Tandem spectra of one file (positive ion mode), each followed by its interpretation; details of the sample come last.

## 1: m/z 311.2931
Large (30-100%): m/z 95.088, 135.119, 247.242 [C18H31+ (loss of C2H8O2)], 265.251 [C18H33O+ (loss of C2H6O)], 311.294 [C20H39O2+ (precursor)]
Medium (10-30%): m/z 81.073, 83.088, 93.073, 97.104, 109.101 [C8H13+], 111.081 [C7H11O+], 121.102 [C9H13+ (loss of C11H26O2)], 129.089 [C7H13O2+ (loss of C13H26)], 139.112 [C9H15O+ (loss of C11H24O)], 149.131 [C11H17+ (loss of C9H22O2)], 151.148 [C11H19+ (loss of C9H20O2)], 153.125, 163.148 [C12H19+ (loss of C8H20O2)], 191.180, 227.201 [C14H27O2+ (loss of C6H12)], 248.246, 266.252
Annotation: C20H39O2+; most likely C20H38O2 as [M+H]+. No structure assigned. Likely class: Fatty Acyls. Confidence 0.96. tR 449 s.

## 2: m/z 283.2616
Large (30-100%): m/z 83.087, 85.103, 95.087, 135.117 [C10H15+ (loss of C8H20O2)], 139.111 [C9H15O+ (loss of C9H20O)], 167.141 [C11H19O+ (loss of C7H16O)], 177.163, 181.158 [C12H21O+ (loss of C6H14O)], 247.237, 265.252 [C18H33O+ (loss of H2O)], 266.257
Medium (10-30%): m/z 97.065 [C6H9O+ (loss of C12H26O)], 109.101 [C8H13+ (loss of C10H22O2)], 111.118, 115.075 [C6H11O2+ (loss of C12H24)], 121.100 [C9H13+ (loss of C9H22O2)], 129.092 [C7H13O2+ (loss of C11H22)], 149.133 [C11H17+ (loss of C7H18O2)], 163.148, 195.174 [C13H23O+ (loss of C5H12O)], 227.197, 283.261 [C18H35O2+ (precursor)]
Annotation: The ion is C18H35O2+. Confidence 1.00. tR 455 s.

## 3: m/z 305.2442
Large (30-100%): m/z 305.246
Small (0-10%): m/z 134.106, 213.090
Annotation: The ion is C18H34NaO2+. Another ion of the same compound would help confirm this. Confidence 0.97. tR 456 s.

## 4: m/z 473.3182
Large (30-100%): m/z 249.064, 305.129 [C17H22O3P+ (loss of C12H24)], 361.191 [C21H30O3P+ (loss of C8H16)], 417.252 [C25H38O3P+ (loss of C4H8)], 473.314 [C29H46O3P+ (precursor)]
Medium (10-30%): m/z 250.068, 362.196, 418.257
Small (0-10%): m/z 137.862, 173.037, 200.952, 248.907, 249.037, 290.180, 306.137, 321.840, 360.895, 363.203, 369.279, 434.730, 457.129, 471.354
Annotation: C29H46O3P+; most likely C29H45O3P as [M+H]+. No structure assigned. Likely class: Benzene and substituted derivatives. Confidence 0.92. tR 494 s.
Possible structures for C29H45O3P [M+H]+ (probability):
  CC(C)(C)c1ccc(OP(C)(=O)Oc2ccc(C(C)(C)C)cc2C(C)(C)C)c(C(C)(C)C)c1 (0.25)
  bis(2,4-ditert-butylphenyl) methyl phosphite, COP(Oc1ccc(C(C)(C)C)cc1C(C)(C)C)Oc1ccc(C(C)(C)C)cc1C(C)(C)C (0.14)
  Cc1cc(C(C)(C)C)c(OP(O)Oc2ccc(C(C)(C)C)cc2C(C)(C)C)c(C(C)(C)C)c1 (0.11)
  none of these (0.50)

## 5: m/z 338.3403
Large (30-100%): m/z 338.339 [C22H44NO+ (precursor)]
Medium (10-30%): m/z 97.103, 303.304 [C22H39+ (loss of H2O + NH3)], 321.315 [C22H41O+ (loss of NH3)]
Small (0-10%): m/z 79.058, 81.074, 83.088, 95.086 [C7H11+], 109.101 [C8H13+], 111.083, 111.116 [C8H15+], 114.090 [C6H12NO+], 123.119, 125.093, 128.107 [C7H14NO+], 135.121, 149.132 [C11H17+ (loss of C11H27NO)], 170.152 [C10H20NO+ (loss of C12H24)], 212.201 [C13H26NO+ (loss of C9H18)], 226.216 [C14H28NO+ (loss of C8H16)], 282.277 [C18H36NO+ (loss of C4H8)], 322.316
Annotation: C22H44NO+; most likely C22H43NO as [M+H]+. No structure assigned. Likely class: Fatty Acyls. Confidence 0.95. tR 497 s.

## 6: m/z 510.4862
Large (30-100%): m/z 236.237 [C16H30N+], 264.266 [C18H34N+], 492.477 [C32H62NO2+ (loss of H2O)], 493.483
Medium (10-30%): m/z 184.885, 224.235 [C15H30N+], 226.944, 252.261, 254.246 [C16H32NO+], 282.302, 309.025, 362.261, 462.472, 474.468 [C32H60NO+ (loss of 2 H2O)]
Small (0-10%): m/z 80.950, 140.071 [C7H10NO2+], 193.943, 203.060, 265.269, 377.288, 475.465, 492.409
Annotation: ceramide; Cer 32:1;O2; C32H63NO3; [M+H]+. tR 551 s.

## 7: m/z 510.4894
Large (30-100%): m/z 236.236 [C16H30N+], 264.269 [C18H34N+], 492.479 [C32H62NO2+ (loss of H2O)], 493.481
Medium (10-30%): m/z 282.278 [C18H36NO+], 474.455
Small (0-10%): m/z 107.966, 175.957, 203.024, 224.237 [C15H30N+], 228.232 [C14H30NO+], 237.241, 252.264, 253.283, 265.273, 283.282, 462.467 [C31H60NO+ (loss of CH4O2)], 475.471, 485.804, 492.427, 494.487, 495.494
Annotation: [M+H]+ of Cer 32:1;O2, C32H63NO3 (rule-based lipid annotation). tR 552 s.

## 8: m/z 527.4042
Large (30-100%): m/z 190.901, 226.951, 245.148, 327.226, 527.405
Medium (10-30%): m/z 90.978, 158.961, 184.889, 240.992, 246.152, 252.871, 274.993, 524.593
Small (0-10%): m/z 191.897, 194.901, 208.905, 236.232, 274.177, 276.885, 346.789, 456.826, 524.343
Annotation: No annotation. tR 570 s.

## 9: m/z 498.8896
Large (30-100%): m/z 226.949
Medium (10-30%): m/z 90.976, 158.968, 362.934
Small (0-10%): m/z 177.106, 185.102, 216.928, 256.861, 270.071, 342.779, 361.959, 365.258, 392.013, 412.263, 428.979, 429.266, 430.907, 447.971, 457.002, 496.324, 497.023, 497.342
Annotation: No confident match or formula. tR 581 s.

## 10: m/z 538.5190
Large (30-100%): m/z 264.267 [C18H34N+], 265.273, 282.277 [C18H36NO+], 520.510 [C34H66NO2+ (loss of H2O)], 521.511, 535.432
Medium (10-30%): m/z 158.961, 200.949, 299.300, 336.924, 371.175, 489.784, 502.508, 536.438
Small (0-10%): m/z 120.002, 121.099, 252.262, 330.967, 404.962, 440.268, 482.421, 535.256
Annotation: [M+H]+ of Cer 18:1;O2/16:0, C34H67NO3 (rule-based lipid annotation). tR 583 s.

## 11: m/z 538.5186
Large (30-100%): m/z 264.266 [C18H34N+], 520.508 [C34H66NO2+ (loss of H2O)]
Medium (10-30%): m/z 252.268 [C17H34N+], 265.273, 282.278 [C18H36NO+], 502.498 [C34H64NO+ (loss of 2 H2O)], 521.511, 535.433, 536.436
Small (0-10%): m/z 95.085, 211.206, 253.272, 256.265, 256.733, 257.205, 264.227, 266.272, 283.281, 490.501, 503.500, 520.437, 522.504
Annotation: Fragments are those of a ceramide. Mass fits Cer 18:1;O2/16:0, C34H67NO3, as [M+H]+. tR 585 s.

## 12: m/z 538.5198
Large (30-100%): m/z 264.267 [C18H34N+], 520.509 [C34H66NO2+ (loss of H2O)], 521.514
Medium (10-30%): m/z 265.270, 282.278 [C18H36NO+], 535.434
Small (0-10%): m/z 200.955, 236.232, 237.239, 252.266 [C17H34N+], 253.273, 283.286, 336.930, 340.304, 400.997, 490.510, 499.042, 502.499 [C34H64NO+ (loss of 2 H2O)], 503.509, 522.516, 523.536, 536.436
Annotation: Cer 18:1;O2/16:0, C34H67NO3, [M+H]+; ceramide by its class-specific fragments. tR 586 s.

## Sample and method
Organism: Homo sapiens
Mass spectrometer: impact
Method: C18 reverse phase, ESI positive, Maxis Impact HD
Time: day 2
Extract: ethanol-water (9:1)
Clinical group: healthy
Material: feces
Data set: Malawi Legume Study
Keywords: Stool, metabolomics
MassIVE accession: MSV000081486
